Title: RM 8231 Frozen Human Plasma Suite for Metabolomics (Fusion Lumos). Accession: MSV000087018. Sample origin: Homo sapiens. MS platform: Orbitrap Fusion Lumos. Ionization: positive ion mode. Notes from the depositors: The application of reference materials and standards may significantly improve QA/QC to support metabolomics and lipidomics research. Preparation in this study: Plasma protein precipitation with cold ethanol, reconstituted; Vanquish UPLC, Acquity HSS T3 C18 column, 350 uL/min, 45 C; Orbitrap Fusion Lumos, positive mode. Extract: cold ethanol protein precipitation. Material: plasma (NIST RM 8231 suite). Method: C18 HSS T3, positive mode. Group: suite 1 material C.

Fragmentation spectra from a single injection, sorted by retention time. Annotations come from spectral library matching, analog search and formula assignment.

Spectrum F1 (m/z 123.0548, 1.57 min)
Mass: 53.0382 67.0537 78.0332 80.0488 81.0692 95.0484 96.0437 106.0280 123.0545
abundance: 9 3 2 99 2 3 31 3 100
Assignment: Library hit: Nicotinamide; C6H6N2O; [M+H]+; NC(=O)c1cccnc1.
Peaks: 53.0382 C4H5+ (C2H2N2O lost); 78.0332 C5H4N+ (CH3NO lost); 80.0488 C5H6N+ (HNCO lost); 96.0437 C5H6NO+ (HCN lost); 106.0280 C6H4NO+ (NH3 lost); 123.0545 C6H7N2O+ (precursor)

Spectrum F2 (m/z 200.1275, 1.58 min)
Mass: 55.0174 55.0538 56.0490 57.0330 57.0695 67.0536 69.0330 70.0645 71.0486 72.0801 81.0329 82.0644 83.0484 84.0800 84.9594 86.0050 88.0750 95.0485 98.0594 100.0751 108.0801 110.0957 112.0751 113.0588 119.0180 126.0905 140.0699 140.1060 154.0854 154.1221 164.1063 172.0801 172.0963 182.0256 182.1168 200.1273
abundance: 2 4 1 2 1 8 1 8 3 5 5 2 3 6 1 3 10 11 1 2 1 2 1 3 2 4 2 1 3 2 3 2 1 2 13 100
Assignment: Ion formula C10H18NO3+; adduct and structure open.
Peaks: 55.0174 C3H3O+ (C7H15NO2 lost); 55.0538 C4H7+ (C6H11NO3 lost); 56.0490 C3H6N+ (C7H12O3 lost); 57.0330 C3H5O+ (C7H13NO2 lost); 57.0695 C4H9+ (C6H9NO3 lost); 67.0536 C5H7+ (C5H11NO3 lost); 69.0330 C4H5O+ (C6H13NO2 lost); 70.0645 C4H8N+ (C6H10O3 lost); 71.0486 C4H7O+ (C6H11NO2 lost); 72.0801 C4H10N+ (C6H8O3 lost); 81.0329 C5H5O+ (C5H13NO2 lost); 82.0644 C5H8N+ (C5H10O3 lost); 83.0484 C5H7O+ (C5H11NO2 lost); 84.0800 C5H10N+ (C5H8O3 lost); 88.0750 C4H10NO+ (C6H8O2 lost); 95.0485 C6H7O+ (C4H11NO2 lost); 98.0594 C5H8NO+ (C5H10O2 lost); 100.0751 C5H10NO+ (C5H8O2 lost); 108.0801 C7H10N+ (C3H8O3 lost); 110.0957 C7H12N+ (C3H6O3 lost); 112.0751 C6H10NO+ (C4H8O2 lost); 113.0588 C6H9O2+ (C4H9NO lost); 126.0905 C7H12NO+ (C3H6O2 lost); 140.0699 C7H10NO2+ (C3H8O lost); 140.1060 C8H14NO+ (C2H4O2 lost); 154.0854 C8H12NO2+ (C2H6O lost); 154.1221 C9H16NO+ (CH2O2 lost); 164.1063 C10H14NO+ (2 H2O lost); 172.0963 C8H14NO3+ (C2H4 lost); 182.1168 C10H16NO2+ (H2O lost); 200.1273 C10H18NO3+ (precursor)

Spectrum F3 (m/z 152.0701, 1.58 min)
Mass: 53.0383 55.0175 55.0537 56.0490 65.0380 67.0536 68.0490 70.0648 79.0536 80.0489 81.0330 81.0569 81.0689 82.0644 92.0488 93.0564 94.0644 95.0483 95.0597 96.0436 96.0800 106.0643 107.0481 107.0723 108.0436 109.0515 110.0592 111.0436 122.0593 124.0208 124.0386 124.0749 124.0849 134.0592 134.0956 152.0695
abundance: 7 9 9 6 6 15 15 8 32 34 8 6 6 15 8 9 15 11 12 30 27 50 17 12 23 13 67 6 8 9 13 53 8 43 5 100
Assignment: Ion formula C8H10NO2+; adduct and structure open.
Peaks: 53.0383 C4H5+ (C4H5NO2 lost); 55.0175 C3H3O+ (C5H7NO lost); 55.0537 C4H7+ (C4H3NO2 lost); 56.0490 C3H6N+ (C5H4O2 lost); 65.0380 C5H5+ (C3H5NO2 lost); 67.0536 C5H7+ (C3H3NO2 lost); 68.0490 C4H6N+ (C4H4O2 lost); 70.0648 C4H8N+ (C4H2O2 lost); 79.0536 C6H7+ (C2H3NO2 lost); 80.0489 C5H6N+ (C3H4O2 lost); 81.0330 C5H5O+ (C3H5NO lost); 81.0689 C6H9+ (C2HNO2 lost); 82.0644 C5H8N+ (C3H2O2 lost); 92.0488 C6H6N+ (C2H4O2 lost); 93.0564 C6H7N+•; 94.0644 C6H8N+ (C2H2O2 lost); 95.0483 C6H7O+ (C2H3NO lost); 96.0436 C5H6NO+ (C3H4O lost); 96.0800 C6H10N+ (C2O2 lost); 106.0643 C7H8N+ (CH2O2 lost); 107.0481 C7H7O+ (CH3NO lost); 107.0723 C7H9N+•; 108.0436 C6H6NO+ (C2H4O lost); 109.0515 C6H7NO+•; 110.0592 C6H8NO+ (C2H2O lost); 111.0436 C6H7O2+ (C2H3N lost); 122.0593 C7H8NO+ (CH2O lost); 124.0386 C6H6NO2+ (C2H4 lost); 124.0749 C7H10NO+ (CO lost); 134.0592 C8H8NO+ (H2O lost); 152.0695 C8H10NO2+ (precursor)

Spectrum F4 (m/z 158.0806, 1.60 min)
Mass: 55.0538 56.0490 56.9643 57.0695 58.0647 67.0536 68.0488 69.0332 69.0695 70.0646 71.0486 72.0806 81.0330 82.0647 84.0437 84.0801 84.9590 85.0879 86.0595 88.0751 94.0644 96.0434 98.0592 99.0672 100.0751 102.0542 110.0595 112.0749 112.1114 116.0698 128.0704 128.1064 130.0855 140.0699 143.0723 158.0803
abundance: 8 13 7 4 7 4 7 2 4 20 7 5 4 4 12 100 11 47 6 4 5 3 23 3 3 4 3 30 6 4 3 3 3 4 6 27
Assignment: Ion formula C7H12NO3+; adduct and structure open.
Peaks: 55.0538 C4H7+ (C3H5NO3 lost); 56.0490 C3H6N+ (C4H6O3 lost); 57.0695 C4H9+ (C3H3NO3 lost); 58.0647 C3H8N+ (C4H4O3 lost); 67.0536 C5H7+ (C2H5NO3 lost); 68.0488 C4H6N+ (C3H6O3 lost); 70.0646 C4H8N+ (C3H4O3 lost); 71.0486 C4H7O+ (C3H5NO2 lost); 72.0806 C4H10N+ (C3H2O3 lost); 81.0330 C5H5O+ (C2H7NO2 lost); 84.0437 C4H6NO+ (C3H6O2 lost); 84.0801 C5H10N+ (C2H2O3 lost); 86.0595 C4H8NO+ (C3H4O2 lost); 94.0644 C6H8N+ (CH2O2 + H2O lost); 98.0592 C5H8NO+ (C2H4O2 lost); 112.0749 C6H10NO+ (CH2O2 lost); 158.0803 C7H12NO3+ (precursor)

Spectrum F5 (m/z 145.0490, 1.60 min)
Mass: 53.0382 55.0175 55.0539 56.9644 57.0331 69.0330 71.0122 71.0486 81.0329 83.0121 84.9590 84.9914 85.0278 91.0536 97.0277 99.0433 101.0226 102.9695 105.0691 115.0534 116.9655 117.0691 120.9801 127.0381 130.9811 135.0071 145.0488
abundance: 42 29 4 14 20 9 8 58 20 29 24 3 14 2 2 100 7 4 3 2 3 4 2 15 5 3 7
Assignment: Ion formula C6H9O4+; adduct and structure open.
Peaks: 53.0382 C4H5+ (C2H4O4 lost); 55.0175 C3H3O+ (C3H6O3 lost); 57.0331 C3H5O+ (C3H4O3 lost); 69.0330 C4H5O+ (C2H4O3 lost); 71.0122 C3H3O2+ (C3H6O2 lost); 71.0486 C4H7O+ (C2H2O3 lost); 81.0329 C5H5O+ (CH2O2 + H2O lost); 83.0121 C4H3O2+ (C2H6O2 lost); 85.0278 C4H5O2+ (C2H4O2 lost); 99.0433 C5H7O2+ (CH2O2 lost); 101.0226 C4H5O3+ (C2H4O lost); 127.0381 C6H7O3+ (H2O lost); 145.0488 C6H9O4+ (precursor)

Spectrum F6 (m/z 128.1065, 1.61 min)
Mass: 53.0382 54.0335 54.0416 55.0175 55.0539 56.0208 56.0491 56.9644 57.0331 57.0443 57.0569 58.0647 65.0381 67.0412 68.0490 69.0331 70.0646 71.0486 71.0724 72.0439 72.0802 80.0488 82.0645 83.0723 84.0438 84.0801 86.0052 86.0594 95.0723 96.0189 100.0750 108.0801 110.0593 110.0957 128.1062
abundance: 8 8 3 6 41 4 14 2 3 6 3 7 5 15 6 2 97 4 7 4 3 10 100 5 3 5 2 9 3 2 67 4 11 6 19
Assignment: Ion formula C7H14NO+; adduct and structure open.
Peaks: 53.0382 C4H5+ (C3H9NO lost); 54.0335 C3H4N+ (C4H10O lost); 55.0175 C3H3O+ (C4H11N lost); 55.0539 C4H7+ (C3H7NO lost); 56.0491 C3H6N+ (C4H8O lost); 58.0647 C3H8N+ (C4H6O lost); 65.0381 C5H5+ (C2H9NO lost); 68.0490 C4H6N+ (C3H8O lost); 70.0646 C4H8N+ (C3H6O lost); 72.0439 C3H6NO+ (C4H8 lost); 80.0488 C5H6N+ (C2H8O lost); 82.0645 C5H8N+ (C2H6O lost); 84.0801 C5H10N+ (C2H4O lost); 86.0594 C4H8NO+ (C3H6 lost); 100.0750 C5H10NO+ (C2H4 lost); 110.0957 C7H12N+ (H2O lost); 128.1062 C7H14NO+ (precursor)

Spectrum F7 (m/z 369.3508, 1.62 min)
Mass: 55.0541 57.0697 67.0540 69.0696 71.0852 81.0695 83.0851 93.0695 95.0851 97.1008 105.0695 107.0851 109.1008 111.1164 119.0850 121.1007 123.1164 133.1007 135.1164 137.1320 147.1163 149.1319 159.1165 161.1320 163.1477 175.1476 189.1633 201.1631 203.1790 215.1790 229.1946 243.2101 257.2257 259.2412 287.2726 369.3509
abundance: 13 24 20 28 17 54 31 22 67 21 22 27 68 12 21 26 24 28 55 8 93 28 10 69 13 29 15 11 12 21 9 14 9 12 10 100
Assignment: Ion formula C27H45+; adduct and structure open. Class: Steroids and steroid derivatives.
Possible structures (probability): Cholestan-3-One, CC(C)CCCC(C)C1CCC2C3CCC4CC(=O)CCC4(C)C3CCC12C as [M+H-H2O]+, p=18%; 5-beta-cholestan-3-beta,6-beta-diol, CC(C)CCCC(C)C1CCC2C3CC(O)C4CC(O)CCC4(C)C3CCC12C as [M+H-2H2O]+, p=7%; 5beta-cholestane-3alpha,7alpha-diol, CC(C)CCCC(C)C1CCC2C3C(O)CC4CC(O)CCC4(C)C3CCC12C as [M+H-2H2O]+, p=6%; 5alpha-Hydroxycholesterol, CC(C)CCCC(C)C1CCC2C3CCC4(O)CC(O)CCC4(C)C3CCC12C as [M+H-2H2O]+, p=6%; CC(C)CCCC(C)C1CCC2C3CCC4CC(O)CC(O)C4(C)C3CCC12C as [M+H-2H2O]+, p=5%; other, p=58%
Peaks: 55.0541 C4H7+; 57.0697 C4H9+; 67.0540 C5H7+; 69.0696 C5H9+; 71.0852 C5H11+; 81.0695 C6H9+; 83.0851 C6H11+; 93.0695 C7H9+; 95.0851 C7H11+; 97.1008 C7H13+; 105.0695 C8H9+; 107.0851 C8H11+; 109.1008 C8H13+; 111.1164 C8H15+; 119.0850 C9H11+; 121.1007 C9H13+; 123.1164 C9H15+; 133.1007 C10H13+; 135.1164 C10H15+; 137.1320 C10H17+; 147.1163 C11H15+; 149.1319 C11H17+; 159.1165 C12H15+; 161.1320 C12H17+; 163.1477 C12H19+; 175.1476 C13H19+ (C14H26 lost); 189.1633 C14H21+ (C13H24 lost); 201.1631 C15H21+ (C12H24 lost); 203.1790 C15H23+ (C12H22 lost); 259.2412 C19H31+ (C8H14 lost); 369.3509 C27H45+ (precursor)

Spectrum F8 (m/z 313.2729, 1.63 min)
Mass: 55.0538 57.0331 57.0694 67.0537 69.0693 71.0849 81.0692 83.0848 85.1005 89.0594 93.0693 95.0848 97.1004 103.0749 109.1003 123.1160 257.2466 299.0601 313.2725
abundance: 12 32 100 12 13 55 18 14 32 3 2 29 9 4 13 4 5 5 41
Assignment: Lipid MG 16:0 (C19H38O4, [M+H-H2O]+); chains and positions are not fixed.
Peaks: 55.0538 C4H7+; 57.0331 C3H5O+; 57.0694 C4H9+; 67.0537 C5H7+; 69.0693 C5H9+; 71.0849 C5H11+; 81.0692 C6H9+; 83.0848 C6H11+; 85.1005 C6H13+; 95.0848 C7H11+; 97.1004 C7H13+; 109.1003 C8H13+; 123.1160 C9H15+ (C10H22O3 lost); 257.2466 C16H33O2+ (C3H4O lost); 313.2725 C19H37O3+ (precursor)

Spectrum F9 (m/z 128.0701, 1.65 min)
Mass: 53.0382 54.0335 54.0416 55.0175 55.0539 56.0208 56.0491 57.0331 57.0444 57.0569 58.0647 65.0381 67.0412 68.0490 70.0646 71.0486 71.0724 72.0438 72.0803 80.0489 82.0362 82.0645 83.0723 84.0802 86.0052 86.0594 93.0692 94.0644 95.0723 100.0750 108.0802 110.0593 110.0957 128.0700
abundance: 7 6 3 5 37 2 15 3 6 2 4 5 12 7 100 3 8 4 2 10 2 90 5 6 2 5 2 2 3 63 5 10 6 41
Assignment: Ion formula C6H10NO2+; adduct and structure open.
Peaks: 53.0382 C4H5+ (C2H5NO2 lost); 54.0335 C3H4N+ (C3H6O2 lost); 55.0175 C3H3O+ (C3H7NO lost); 55.0539 C4H7+ (C2H3NO2 lost); 56.0491 C3H6N+ (C3H4O2 lost); 58.0647 C3H8N+ (C3H2O2 lost); 65.0381 C5H5+ (CH5NO2 lost); 68.0490 C4H6N+ (C2H4O2 lost); 70.0646 C4H8N+ (C2H2O2 lost); 72.0438 C3H6NO+ (C3H4O lost); 80.0489 C5H6N+ (CH4O2 lost); 82.0645 C5H8N+ (CH2O2 lost); 84.0802 C5H10N+ (CO2 lost); 86.0594 C4H8NO+ (C2H2O lost); 100.0750 C5H10NO+ (CO lost); 110.0593 C6H8NO+ (H2O lost); 128.0700 C6H10NO2+ (precursor)

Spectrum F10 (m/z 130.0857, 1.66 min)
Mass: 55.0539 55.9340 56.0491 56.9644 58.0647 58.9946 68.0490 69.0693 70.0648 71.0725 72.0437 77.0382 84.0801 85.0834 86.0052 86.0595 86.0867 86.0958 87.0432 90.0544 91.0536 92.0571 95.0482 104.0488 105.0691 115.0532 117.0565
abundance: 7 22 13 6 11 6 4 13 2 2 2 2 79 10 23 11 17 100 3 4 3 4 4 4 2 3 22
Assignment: Ion formula C6H12NO2+; adduct and structure open. May be an in-source fragment.
Peaks: 55.0539 C4H7+ (C2H5NO2 lost); 56.0491 C3H6N+ (C3H6O2 lost); 58.0647 C3H8N+ (C3H4O2 lost); 68.0490 C4H6N+ (C2H6O2 lost); 69.0693 C5H9+ (CH3NO2 lost); 84.0801 C5H10N+ (CH2O2 lost); 86.0595 C4H8NO+ (C2H4O lost); 86.0958 C5H12N+ (CO2 lost)

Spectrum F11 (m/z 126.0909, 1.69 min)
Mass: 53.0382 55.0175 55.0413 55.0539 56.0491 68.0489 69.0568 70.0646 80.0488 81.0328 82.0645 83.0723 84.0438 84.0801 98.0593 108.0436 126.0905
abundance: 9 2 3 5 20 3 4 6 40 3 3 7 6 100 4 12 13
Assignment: Ion formula C7H12NO+; adduct and structure open.
Peaks: 53.0382 C4H5+ (C3H7NO lost); 55.0539 C4H7+ (C3H5NO lost); 56.0491 C3H6N+ (C4H6O lost); 70.0646 C4H8N+ (C3H4O lost); 80.0488 C5H6N+ (C2H6O lost); 84.0438 C4H6NO+ (C3H6 lost); 84.0801 C5H10N+ (C2H2O lost); 98.0593 C5H8NO+ (C2H4 lost); 126.0905 C7H12NO+ (precursor)

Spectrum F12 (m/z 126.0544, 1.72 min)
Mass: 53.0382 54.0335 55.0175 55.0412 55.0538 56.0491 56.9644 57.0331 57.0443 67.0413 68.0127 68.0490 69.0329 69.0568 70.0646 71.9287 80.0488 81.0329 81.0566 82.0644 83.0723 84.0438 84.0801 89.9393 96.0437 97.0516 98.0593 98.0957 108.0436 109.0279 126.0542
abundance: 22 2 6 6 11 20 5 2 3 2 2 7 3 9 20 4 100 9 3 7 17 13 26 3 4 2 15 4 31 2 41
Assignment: Ion formula C6H8NO2+; adduct and structure open.
Peaks: 53.0382 C4H5+ (C2H3NO2 lost); 55.0175 C3H3O+ (C3H5NO lost); 55.0538 C4H7+ (C2HNO2 lost); 56.0491 C3H6N+ (C3H2O2 lost); 68.0490 C4H6N+ (C2H2O2 lost); 70.0646 C4H8N+ (C2O2 lost); 80.0488 C5H6N+ (CH2O2 lost); 81.0329 C5H5O+ (CH3NO lost); 82.0644 C5H8N+ (CO2 lost); 84.0438 C4H6NO+ (C2H2O lost); 98.0593 C5H8NO+ (CO lost); 108.0436 C6H6NO+ (H2O lost); 126.0542 C6H8NO2+ (precursor)

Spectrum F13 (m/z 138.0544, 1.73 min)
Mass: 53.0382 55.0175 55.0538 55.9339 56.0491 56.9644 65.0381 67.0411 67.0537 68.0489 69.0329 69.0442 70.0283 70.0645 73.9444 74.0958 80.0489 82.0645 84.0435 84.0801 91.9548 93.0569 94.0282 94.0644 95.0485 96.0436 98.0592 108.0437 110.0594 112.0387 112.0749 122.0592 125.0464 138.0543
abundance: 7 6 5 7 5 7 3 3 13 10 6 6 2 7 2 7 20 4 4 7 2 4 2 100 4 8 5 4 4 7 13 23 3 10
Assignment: Ion formula C7H8NO2+; adduct and structure open.
Peaks: 53.0382 C4H5+ (C3H3NO2 lost); 55.0175 C3H3O+ (C4H5NO lost); 55.0538 C4H7+ (C3HNO2 lost); 56.0491 C3H6N+ (C4H2O2 lost); 67.0537 C5H7+ (C2HNO2 lost); 68.0489 C4H6N+ (C3H2O2 lost); 69.0329 C4H5O+ (C3H3NO lost); 80.0489 C5H6N+ (C2H2O2 lost); 94.0644 C6H8N+ (CO2 lost); 96.0436 C5H6NO+ (C2H2O lost); 108.0437 C6H6NO+ (CH2O lost); 112.0387 C5H6NO2+ (C2H2 lost); 138.0543 C7H8NO2+ (precursor)

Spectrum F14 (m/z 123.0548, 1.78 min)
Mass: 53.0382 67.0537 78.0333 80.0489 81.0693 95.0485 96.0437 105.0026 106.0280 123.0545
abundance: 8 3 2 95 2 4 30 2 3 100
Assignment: [M+H]+, C6H6N2O, NC(=O)c1cccnc1, Nicotinamide [level 2]. Belongs to Organoheterocyclic compounds / Pyridines and derivatives.
Peaks: 53.0382 C4H5+ (C2H2N2O lost); 78.0333 C5H4N+ (CH3NO lost); 80.0489 C5H6N+ (HNCO lost); 96.0437 C5H6NO+ (HCN lost); 106.0280 C6H4NO+ (NH3 lost); 123.0545 C6H7N2O+ (precursor)

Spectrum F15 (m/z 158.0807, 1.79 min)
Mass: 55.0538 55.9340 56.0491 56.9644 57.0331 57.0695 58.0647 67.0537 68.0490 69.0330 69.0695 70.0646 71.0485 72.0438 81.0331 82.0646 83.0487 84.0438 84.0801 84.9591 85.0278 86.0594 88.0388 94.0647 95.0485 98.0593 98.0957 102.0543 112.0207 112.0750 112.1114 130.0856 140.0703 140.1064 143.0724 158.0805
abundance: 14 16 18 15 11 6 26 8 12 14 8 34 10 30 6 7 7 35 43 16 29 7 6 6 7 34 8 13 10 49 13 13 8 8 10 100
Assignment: Ion formula C7H12NO3+; adduct and structure open.
Peaks: 55.0538 C4H7+ (C3H5NO3 lost); 56.0491 C3H6N+ (C4H6O3 lost); 57.0331 C3H5O+ (C4H7NO2 lost); 57.0695 C4H9+ (C3H3NO3 lost); 58.0647 C3H8N+ (C4H4O3 lost); 67.0537 C5H7+ (C2H5NO3 lost); 68.0490 C4H6N+ (C3H6O3 lost); 69.0330 C4H5O+ (C3H7NO2 lost); 69.0695 C5H9+ (C2H3NO3 lost); 70.0646 C4H8N+ (C3H4O3 lost); 71.0485 C4H7O+ (C3H5NO2 lost); 72.0438 C3H6NO+ (C4H6O2 lost); 81.0331 C5H5O+ (C2H7NO2 lost); 82.0646 C5H8N+ (C2H4O3 lost); 83.0487 C5H7O+ (C2H5NO2 lost); 84.0438 C4H6NO+ (C3H6O2 lost); 84.0801 C5H10N+ (C2H2O3 lost); 85.0278 C4H5O2+ (C3H7NO lost); 86.0594 C4H8NO+ (C3H4O2 lost); 88.0388 C3H6NO2+ (C4H6O lost); 94.0647 C6H8N+ (CH2O2 + H2O lost); 95.0485 C6H7O+ (CH5NO2 lost); 98.0593 C5H8NO+ (C2H4O2 lost); 102.0543 C4H8NO2+ (C3H4O lost); 112.0750 C6H10NO+ (CH2O2 lost); 130.0856 C6H12NO2+ (CO lost); 140.0703 C7H10NO2+ (H2O lost); 158.0805 C7H12NO3+ (precursor)

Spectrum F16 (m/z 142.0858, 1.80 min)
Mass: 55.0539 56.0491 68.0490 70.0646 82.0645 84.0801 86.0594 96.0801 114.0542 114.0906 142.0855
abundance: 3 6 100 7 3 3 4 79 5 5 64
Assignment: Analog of Pipecolic acid (O=C(O)C1CCCCN1); mass difference +12.0000, +C. Ion C7H12NO2+, neutral C7H11NO2. The scaffold is a hypothesis.
Peaks: 55.0539 C4H7+ (C3H5NO2 lost); 56.0491 C3H6N+ (C4H6O2 lost); 68.0490 C4H6N+ (C3H6O2 lost); 82.0645 C5H8N+ (C2H4O2 lost); 84.0801 C5H10N+ (C2H2O2 lost); 96.0801 C6H10N+ (CH2O2 lost); 142.0855 C7H12NO2+ (precursor)

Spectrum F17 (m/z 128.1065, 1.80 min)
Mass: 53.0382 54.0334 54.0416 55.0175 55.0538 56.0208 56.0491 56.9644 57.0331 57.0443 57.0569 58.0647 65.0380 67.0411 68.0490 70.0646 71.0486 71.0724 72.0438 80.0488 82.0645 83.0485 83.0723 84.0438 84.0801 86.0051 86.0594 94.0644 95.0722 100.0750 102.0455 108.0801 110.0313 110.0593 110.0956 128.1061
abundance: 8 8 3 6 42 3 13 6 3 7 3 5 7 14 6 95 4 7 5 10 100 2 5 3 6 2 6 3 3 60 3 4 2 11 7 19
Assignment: Ion formula C7H14NO+; adduct and structure open.
Peaks: 53.0382 C4H5+ (C3H9NO lost); 54.0334 C3H4N+ (C4H10O lost); 55.0175 C3H3O+ (C4H11N lost); 55.0538 C4H7+ (C3H7NO lost); 56.0491 C3H6N+ (C4H8O lost); 58.0647 C3H8N+ (C4H6O lost); 65.0380 C5H5+ (C2H9NO lost); 68.0490 C4H6N+ (C3H8O lost); 70.0646 C4H8N+ (C3H6O lost); 71.0486 C4H7O+ (C3H7N lost); 72.0438 C3H6NO+ (C4H8 lost); 80.0488 C5H6N+ (C2H8O lost); 82.0645 C5H8N+ (C2H6O lost); 84.0801 C5H10N+ (C2H4O lost); 86.0594 C4H8NO+ (C3H6 lost); 100.0750 C5H10NO+ (C2H4 lost); 110.0956 C7H12N+ (H2O lost); 128.1061 C7H14NO+ (precursor)

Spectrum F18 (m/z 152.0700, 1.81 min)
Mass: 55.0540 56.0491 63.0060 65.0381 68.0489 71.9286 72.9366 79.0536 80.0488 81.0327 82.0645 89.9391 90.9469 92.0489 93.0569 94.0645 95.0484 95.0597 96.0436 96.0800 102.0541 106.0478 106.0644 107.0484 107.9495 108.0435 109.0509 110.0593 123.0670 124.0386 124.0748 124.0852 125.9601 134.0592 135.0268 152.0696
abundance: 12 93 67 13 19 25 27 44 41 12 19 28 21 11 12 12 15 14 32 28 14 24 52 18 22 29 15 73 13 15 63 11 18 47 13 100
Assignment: Ion formula C8H10NO2+; adduct and structure open.
Peaks: 55.0540 C4H7+ (C4H3NO2 lost); 56.0491 C3H6N+ (C5H4O2 lost); 65.0381 C5H5+ (C3H5NO2 lost); 68.0489 C4H6N+ (C4H4O2 lost); 79.0536 C6H7+ (C2H3NO2 lost); 80.0488 C5H6N+ (C3H4O2 lost); 81.0327 C5H5O+ (C3H5NO lost); 82.0645 C5H8N+ (C3H2O2 lost); 92.0489 C6H6N+ (C2H4O2 lost); 93.0569 C6H7N+•; 94.0645 C6H8N+ (C2H2O2 lost); 95.0484 C6H7O+ (C2H3NO lost); 96.0436 C5H6NO+ (C3H4O lost); 96.0800 C6H10N+ (C2O2 lost); 102.0541 C4H8NO2+ (C4H2 lost); 106.0644 C7H8N+ (CH2O2 lost); 107.0484 C7H7O+ (CH3NO lost); 108.0435 C6H6NO+ (C2H4O lost); 109.0509 C6H7NO+•; 110.0593 C6H8NO+ (C2H2O lost); 123.0670 C7H9NO+•; 124.0386 C6H6NO2+ (C2H4 lost); 124.0748 C7H10NO+ (CO lost); 134.0592 C8H8NO+ (H2O lost); 152.0696 C8H10NO2+ (precursor)
